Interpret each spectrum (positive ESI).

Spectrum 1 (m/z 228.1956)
strong (>30%): 67.0550 [C5H7+ (loss of C8H19NO2)] 81.0705 [C6H9+ (loss of C7H17NO2)] 83.0862 [C6H11+ (loss of C7H15NO2)] 95.0861 [C7H11+ (loss of C6H15NO2)] 109.1016 [C8H13+ (loss of C5H13NO2)] 175.1482 [C13H19+ (loss of 2 H2O + NH3)]
medium (5-30%): 69.0706 [C5H9+ (loss of C8H17NO2)] 97.1017 [C7H13+ (loss of C6H13NO2)] 193.1588 [C13H21O+ (loss of H2O + NH3)] 210.1852 [C13H24NO+ (loss of H2O)]
Result: Composition C13H26NO2+; not identified further. Likely class: Fatty Acyls. Retention 315 s.

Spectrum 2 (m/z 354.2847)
strong (>30%): 103.0758 [C5H11O2+]
medium (5-30%): 59.0500 [C3H7O+] 87.0447 [C4H7O2+] 175.1329 [C9H19O3+ (loss of C8H21NO3)]
weak (<5%): 89.0603 101.0966 104.0791 119.0705 163.1328 354.2845 [precursor]
Result: Likely formula C17H36O6 ([M+NH4]+, ion C17H40NO6+). Likely class: Organooxygen compounds. Retention 294 s.
Chance of each structure for C17H36O6 [M+NH4]+: CCCCOCCOCCOCOCCOCCOCCCC (0.42); other (0.58)

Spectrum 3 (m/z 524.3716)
strong (>30%): 104.1075 [C5H14NO+] 184.0735 524.3718 [precursor]
medium (5-30%): 60.0816 [C3H10N+] 86.0971 [C5H12N+] 125.0001 [C2H6O4P+] 506.3615 [C26H53NO6P+ (loss of H2O)]
weak (<5%): 71.0737 105.1108 185.0772
Result: Lipid: LPC 18:0 (C26H54NO7P, [M+H]+). Retention 304 s.

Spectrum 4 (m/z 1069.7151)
strong (>30%): 104.1075 [C5H14NO+] 487.2799 546.3532 1069.7169 [precursor]
medium (5-30%): 86.0970 [C5H12N+] 146.9818 341.3040 [C21H41O3+] 488.2855 547.3558
weak (<5%): 184.0741
Result: Composition C52H108N2NaO14P2+; not identified further. Likely class: Glycerophospholipids. Retention 301 s.

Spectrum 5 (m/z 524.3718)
strong (>30%): 104.1075 [C5H14NO+] 184.0734 524.3715 [precursor]
medium (5-30%): 60.0816 [C3H10N+] 86.0970 [C5H12N+] 125.0001 [C2H6O4P+] 506.3601 [C26H53NO6P+ (loss of H2O)]
weak (<5%): 105.1108 185.0768
Result: Level 3: LPC 18:0 | C26H54NO7P | [M+H]+. The spectrum gives chain length, not branching or attachment site. Retention 292 s.

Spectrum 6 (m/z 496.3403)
strong (>30%): 104.1074 [C5H14NO+] 184.0735 496.3391 [precursor]
medium (5-30%): 57.0707 [C4H9+] 59.0612 60.0816 [C3H10N+] 71.0863 [C5H11+] 85.1018 [C6H13+] 86.0970 [C5H12N+] 125.0000 [C2H6O4P+]
Result: lysophosphatidylcholine; LPC 16:0; C24H50NO7P; [M+H]+. Retention 310 s.

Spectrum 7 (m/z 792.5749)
strong (>30%): 184.0735
medium (5-30%): 59.0611 74.0972 [C4H12N+] 86.0970 [C5H12N+] 125.0000 [C2H6O4P+] 774.5629 [C42H81NO9P+ (loss of H2O)]
weak (<5%): 91.9290 104.1078 490.2928 625.7361
Result: [M+H]+ of PC 34:1;O2, C42H82NO10P. Retention 323 s.

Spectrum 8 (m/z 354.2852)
strong (>30%): 103.0759 [C5H11O2+]
medium (5-30%): 59.0500 [C3H7O+] 87.0447 [C4H7O2+] 175.1330 [C9H19O3+ (loss of C8H21NO3)]
weak (<5%): 89.0603 101.0966 104.0792 119.0706 163.1329
Result: Likely formula C17H36O6 ([M+NH4]+, ion C17H40NO6+). Likely class: Organooxygen compounds. Retention 320 s.
Chance of each structure for C17H36O6 [M+NH4]+: CCCCOCCOCCOCOCCOCCOCCCC (0.42); other (0.58)

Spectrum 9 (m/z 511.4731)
strong (>30%): 57.0708 [C4H9+] 71.0863 [C5H11+] 85.1019 [C6H13+] 101.0602 [C5H9O2+] 111.0445 [C6H7O2+] 129.0550 [C6H9O3+]
medium (5-30%): 104.1075 147.0653 [C6H11O4+] 184.0734 311.2594 [C19H35O3+]
Result: Composition C32H63O4+; not identified further. Likely class: Fatty Acyls. Retention 298 s.

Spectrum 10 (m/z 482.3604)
strong (>30%): 104.1075 [C5H14NO+] 482.3612 [precursor]
medium (5-30%): 60.0816 [C3H10N+] 86.0970 [C5H12N+] 125.0000 [C2H6O4P+] 147.0808 184.0735
weak (<5%): 57.0707 [C4H9+] 71.0864 [C5H11+] 85.1018 [C6H13+]
Result: Lipid LPC O-16:0 (C24H52NO6P, [M+H]+), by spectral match. Class: ether lysophosphatidylcholine. Retention 279 s.

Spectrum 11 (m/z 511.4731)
strong (>30%): 57.0708 [C4H9+] 59.0612 71.0863 [C5H11+] 85.1018 [C6H13+] 101.0603 [C5H9O2+] 111.0444 [C6H7O2+] 129.0549 [C6H9O3+] 147.0654 [C6H11O4+]
medium (5-30%): 89.0604 311.2596 [C19H35O3+]
Result: Composition C32H63O4+; not identified further. Likely class: Fatty Acyls. Retention 307 s.

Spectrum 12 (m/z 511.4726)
strong (>30%): 57.0707 [C4H9+] 71.0863 [C5H11+] 85.1018 [C6H13+] 101.0602 [C5H9O2+] 111.0444 [C6H7O2+] 129.0549 [C6H9O3+]
medium (5-30%): 103.0396 [C4H7O3+] 147.0652 [C6H11O4+] 311.2585 [C19H35O3+] 469.3300
Result: Composition C32H63O4+; not identified further. Likely class: Fatty Acyls. Retention 316 s.

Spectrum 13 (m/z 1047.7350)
strong (>30%): 104.1075 [C5H14NO+] 184.0735 524.3718 1047.7354 [precursor]
medium (5-30%): 86.0971 [C5H12N+] 125.0001 [C2H6O4P+] 506.3612 525.3748
weak (<5%): 185.0772 258.1112
Result: Composition C52H109N2O14P2+; not identified further. Likely class: Glycerophospholipids. Retention 300 s.

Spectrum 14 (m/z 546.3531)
strong (>30%): 86.0971 [C5H12N+] 104.1075 [C5H14NO+] 146.9819 [C2H5NaO4P+] 487.2801 [C23H45NaO7P+ (loss of C3H9N)] 546.3526 [precursor]
medium (5-30%): 57.0706 [C4H9+] 71.0863 [C5H11+] 91.9325 119.0858 [C9H11+] 341.3052 [C21H41O3+]
Result: Composition C26H54NNaO7P+; not identified further. Likely class: Glycerophospholipids. Retention 288 s.

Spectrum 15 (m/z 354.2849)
strong (>30%): 103.0759 [C5H11O2+]
medium (5-30%): 59.0500 [C3H7O+] 87.0447 [C4H7O2+] 175.1330 [C9H19O3+ (loss of C8H21NO3)]
weak (<5%): 89.0603 101.0966 104.0791 119.0706 163.1328 354.2853 [precursor]
Result: Likely formula C17H36O6 ([M+NH4]+, ion C17H40NO6+). Likely class: Organooxygen compounds. Retention 303 s.
Chance of each structure for C17H36O6 [M+NH4]+: CCCCOCCOCCOCOCCOCCOCCCC (0.42); other (0.58)

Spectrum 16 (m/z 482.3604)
strong (>30%): 104.1075 [C5H14NO+] 482.3610 [precursor]
medium (5-30%): 60.0816 [C3H10N+] 86.0971 [C5H12N+] 125.0000 [C2H6O4P+] 184.0735
weak (<5%): 59.0612 71.0863 [C5H11+] 105.1108
Result: C24H52NO6P, seen as [M+H]+: LPC O-16:0. Class: ether lysophosphatidylcholine. Retention 270 s.

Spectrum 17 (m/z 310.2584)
strong (>30%): 59.0500 [C3H7O+] 103.0759 [C5H11O2+]
medium (5-30%): 57.0706 [C4H9+] 69.0706 [C5H9+] 87.0447 [C4H7O2+] 91.9287 101.0966 [C6H13O+] 131.1069 [C7H15O2+ (loss of C8H21NO3)] 209.1171 237.1118
Result: Likely formula C15H32O5 ([M+NH4]+, ion C15H36NO5+). Likely class: Organooxygen compounds. Retention 266 s.
Chance of each structure for C15H32O5 [M+NH4]+: CCCCOCCOCCOCOCCOCCCC (in silico) (0.19); other (0.81)

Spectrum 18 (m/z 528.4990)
strong (>30%): 57.0708 [C4H9+] 59.0613 71.0863 [C5H11+] 85.1018 [C6H13+] 101.0601 [C5H9O2+] 111.0445 [C6H7O2+] 129.0550 [C6H9O3+] 147.0655 [C6H11O4+] 311.2585
medium (5-30%): 511.4745 [C32H63O4+ (loss of NH3)]
Result: Composition C32H66NO4+; not identified further. Likely class: Fatty Acyls. Retention 274 s.

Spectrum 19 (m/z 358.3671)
strong (>30%): 358.3682 [precursor]
medium (5-30%): 70.0658 88.0763 91.9339 106.0866 340.3570 [C22H46NO+ (loss of H2O)]
weak (<5%): 57.0706 [C4H9+] 59.0611 71.0861 [C5H11+] 91.9276
Result: Composition C22H48NO2+; not identified further. Retention 297 s.

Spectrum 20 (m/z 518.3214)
strong (>30%): 104.1075 [C5H14NO+] 459.2482 [C21H41NaO7P+ (loss of C3H9N)] 518.3222 [precursor]
medium (5-30%): 59.0612 86.0971 [C5H12N+] 91.9327 119.0859 146.9822 [C2H5NaO4P+] 313.2742 [C19H37O3+] 460.2505
Result: [M+Na]+ of LPC 16:0, C24H50NO7P; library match, given at the level the spectrum supports. Branching and the place of the chain on the backbone are not determined. (lysophosphatidylcholine). Retention 259 s.

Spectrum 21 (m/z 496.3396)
strong (>30%): 104.1074 [C5H14NO+] 184.0735 496.3398 [precursor]
medium (5-30%): 60.0816 [C3H10N+] 86.0971 [C5H12N+] 89.0603 125.0000 [C2H6O4P+] 133.0861 283.1753 478.3297 [C24H49NO6P+ (loss of H2O)]
Result: Level 3: LPC 16:0 | C24H50NO7P | [M+H]+. Branching and the place of the chain on the backbone are not determined. Retention 290 s.

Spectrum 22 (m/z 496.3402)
strong (>30%): 104.1075 [C5H14NO+] 184.0735 496.3403 [precursor]
medium (5-30%): 60.0816 [C3H10N+] 86.0971 [C5H12N+] 125.0000 [C2H6O4P+] 478.3290 [C24H49NO6P+ (loss of H2O)]
weak (<5%): 71.0863 [C5H11+] 147.0805 185.0771
Result: [M+H]+ of LPC 16:0, C24H50NO7P (rule-based lipid annotation). Retention 273 s.

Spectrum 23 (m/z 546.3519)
strong (>30%): 104.1074 [C5H14NO+] 487.2799 [C23H45NaO7P+ (loss of C3H9N)] 546.3535 [precursor]
medium (5-30%): 86.0970 [C5H12N+] 146.9818 [C2H5NaO4P+] 341.3052 [C21H41O3+] 488.2834
weak (<5%): 57.0706 71.0861 105.1109
Result: Composition C26H54NNaO7P+; not identified further. Likely class: Glycerophospholipids. Retention 297 s.

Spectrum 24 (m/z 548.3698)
strong (>30%): 59.0612 104.1074 [C5H14NO+] 119.0858 [C9H11+] 184.0733
medium (5-30%): 86.0971 [C5H12N+] 88.1129 [C5H14N+] 102.1283 [C6H16N+] 125.0003 [C2H6O4P+] 133.0651 [C9H9O+] 548.3700 [precursor]
Result: Level 3: LPC 20:2 | C28H54NO7P | [M+H]+. Retention 268 s.

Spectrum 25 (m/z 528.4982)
strong (>30%): 57.0707 [C4H9+] 71.0863 [C5H11+] 85.1018 [C6H13+] 101.0604 [C5H9O2+] 111.0444 [C6H7O2+] 129.0549 [C6H9O3+] 147.0653 [C6H11O4+] 311.2581
medium (5-30%): 59.0613 511.4717 [C32H63O4+ (loss of NH3)]
Result: Composition C32H66NO4+; not identified further. Likely class: Fatty Acyls. Retention 318 s.

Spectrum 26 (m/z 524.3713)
strong (>30%): 104.1075 [C5H14NO+] 184.0735 524.3718 [precursor]
medium (5-30%): 60.0816 [C3H10N+] 86.0970 [C5H12N+] 125.0000 [C2H6O4P+] 506.3609 [C26H53NO6P+ (loss of H2O)]
weak (<5%): 105.1107 185.0771
Result: LPC 18:0, C26H54NO7P, [M+H]+; lysophosphatidylcholine by its class-specific fragments. Retention 313 s.

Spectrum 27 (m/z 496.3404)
strong (>30%): 86.0971 [C5H12N+] 104.1075 [C5H14NO+] 184.0736 496.3389 [precursor]
medium (5-30%): 57.0708 [C4H9+] 60.0816 [C3H10N+] 71.0863 [C5H11+] 85.1019 [C6H13+] 89.0603 125.0001 [C2H6O4P+]
Result: LPC 16:0, C24H50NO7P, [M+H]+; lysophosphatidylcholine by its class-specific fragments. Retention 300 s.

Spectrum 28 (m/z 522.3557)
strong (>30%): 104.1075 [C5H14NO+] 184.0735 522.3558 [precursor]
medium (5-30%): 59.0612 60.0816 [C3H10N+] 86.0971 [C5H12N+] 88.1128 [C5H14N+] 125.0000 [C2H6O4P+] 504.3449 [C26H51NO6P+ (loss of H2O)]
weak (<5%): 91.9330
Result: LPC 18:1, C26H52NO7P, [M+H]+; lysophosphatidylcholine by its class-specific fragments. Retention 273 s.

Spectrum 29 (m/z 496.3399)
strong (>30%): 86.0971 [C5H12N+] 104.1075 [C5H14NO+] 184.0735 496.3401 [precursor]
medium (5-30%): 57.0707 [C4H9+] 71.0863 [C5H11+] 85.1019 [C6H13+] 101.0604 [C5H9O2+] 125.0000 [C2H6O4P+] 129.0549 [C6H9O3+]
Result: LPC 16:0, C24H50NO7P, [M+H]+; lysophosphatidylcholine by its class-specific fragments. Retention 319 s.

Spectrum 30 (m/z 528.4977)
strong (>30%): 57.0707 [C4H9+] 71.0863 [C5H11+] 85.1018 [C6H13+] 101.0601 [C5H9O2+] 111.0444 [C6H7O2+] 129.0549 [C6H9O3+] 147.0654 [C6H11O4+] 311.2584
medium (5-30%): 184.0735 511.4724 [C32H63O4+ (loss of NH3)]
Result: Composition C32H66NO4+; not identified further. Likely class: Fatty Acyls. Retention 284 s.

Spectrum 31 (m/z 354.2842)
strong (>30%): 103.0758 [C5H11O2+]
medium (5-30%): 59.0500 [C3H7O+] 87.0447 [C4H7O2+] 175.1328 [C9H19O3+ (loss of C8H21NO3)]
weak (<5%): 89.0603 101.0966 104.0791 119.0706 163.1328
Result: Likely formula C17H36O6 ([M+NH4]+, ion C17H40NO6+). Likely class: Organooxygen compounds. Retention 268 s.
Chance of each structure for C17H36O6 [M+NH4]+: CCCCOCCOCCOCOCCOCCOCCCC (0.42); other (0.58)

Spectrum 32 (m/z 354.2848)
strong (>30%): 103.0758 [C5H11O2+]
medium (5-30%): 59.0500 [C3H7O+] 87.0446 [C4H7O2+] 175.1329 [C9H19O3+ (loss of C8H21NO3)]
weak (<5%): 89.0602 101.0966 104.0791 119.0705 163.1329 354.2849 [precursor]
Result: Likely formula C17H36O6 ([M+NH4]+, ion C17H40NO6+). Likely class: Organooxygen compounds. Retention 286 s.
Chance of each structure for C17H36O6 [M+NH4]+: CCCCOCCOCCOCOCCOCCOCCCC (0.42); other (0.58)

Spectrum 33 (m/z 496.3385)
strong (>30%): 104.1075 [C5H14NO+] 184.0735 496.3404 [precursor]
medium (5-30%): 60.0816 [C3H10N+] 86.0971 [C5H12N+] 125.0000 [C2H6O4P+] 478.3297 [C24H49NO6P+ (loss of H2O)]
weak (<5%): 105.1108 185.0770 313.2735
Result: LPC 16:0, C24H50NO7P, [M+H]+; lysophosphatidylcholine by its class-specific fragments. Retention 263 s.

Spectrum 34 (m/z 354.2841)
strong (>30%): 103.0758 [C5H11O2+]
medium (5-30%): 59.0500 [C3H7O+] 87.0447 [C4H7O2+] 175.1329 [C9H19O3+ (loss of C8H21NO3)]
weak (<5%): 89.0603 101.0966 104.0791 119.0706 163.1329 354.2857 [precursor]
Result: Likely formula C17H36O6 ([M+NH4]+, ion C17H40NO6+). Likely class: Organooxygen compounds. Retention 277 s.
Chance of each structure for C17H36O6 [M+NH4]+: CCCCOCCOCCOCOCCOCCOCCCC (0.42); other (0.58)

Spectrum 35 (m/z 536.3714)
strong (>30%): 59.0612 88.1125 [C5H14N+] 104.1075 [C5H14NO+] 184.0735 536.3693 [precursor]
medium (5-30%): 86.0970 [C5H12N+] 102.1283 [C6H16N+] 124.9998 [C2H6O4P+] 518.3610 [C27H53NO6P+ (loss of H2O)]
weak (<5%): 60.0816 [C3H10N+]
Result: Fragments are those of a lysophosphatidylcholine. Mass fits LPC 19:1, C27H54NO7P, as [M+H]+. Retention 270 s.

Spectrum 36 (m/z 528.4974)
strong (>30%): 57.0708 [C4H9+] 59.0612 71.0863 [C5H11+] 85.1018 [C6H13+] 101.0602 [C5H9O2+] 111.0445 [C6H7O2+] 129.0549 [C6H9O3+] 147.0655 [C6H11O4+] 311.2581
medium (5-30%): 88.1128
Result: Composition C32H66NO4+; not identified further. Likely class: Fatty Acyls. Retention 306 s.

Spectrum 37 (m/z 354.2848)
strong (>30%): 103.0758 [C5H11O2+]
medium (5-30%): 59.0500 [C3H7O+] 87.0447 [C4H7O2+] 175.1329 [C9H19O3+ (loss of C8H21NO3)]
weak (<5%): 89.0603 101.0966 104.0791 119.0706 163.1328 354.2839 [precursor]
Result: Likely formula C17H36O6 ([M+NH4]+, ion C17H40NO6+). Likely class: Organooxygen compounds. Retention 311 s.
Chance of each structure for C17H36O6 [M+NH4]+: CCCCOCCOCCOCOCCOCCOCCCC (0.42); other (0.58)

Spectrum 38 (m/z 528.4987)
strong (>30%): 57.0708 [C4H9+] 71.0863 [C5H11+] 85.1018 [C6H13+] 101.0603 [C5H9O2+] 111.0446 [C6H7O2+] 129.0547 [C6H9O3+] 147.0650 [C6H11O4+] 311.2582
medium (5-30%): 59.0612 511.4737 [C32H63O4+ (loss of NH3)]
Result: Composition C32H66NO4+; not identified further. Likely class: Fatty Acyls. Retention 264 s.

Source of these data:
Organism or sample type: Homo sapiens
Acquired on: Q-Exactive
Preparation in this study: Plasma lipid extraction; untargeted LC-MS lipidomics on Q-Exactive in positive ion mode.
Clinical group: normal control
Material: plasma
Method: positive mode LC-MS, Q-Exactive
Project: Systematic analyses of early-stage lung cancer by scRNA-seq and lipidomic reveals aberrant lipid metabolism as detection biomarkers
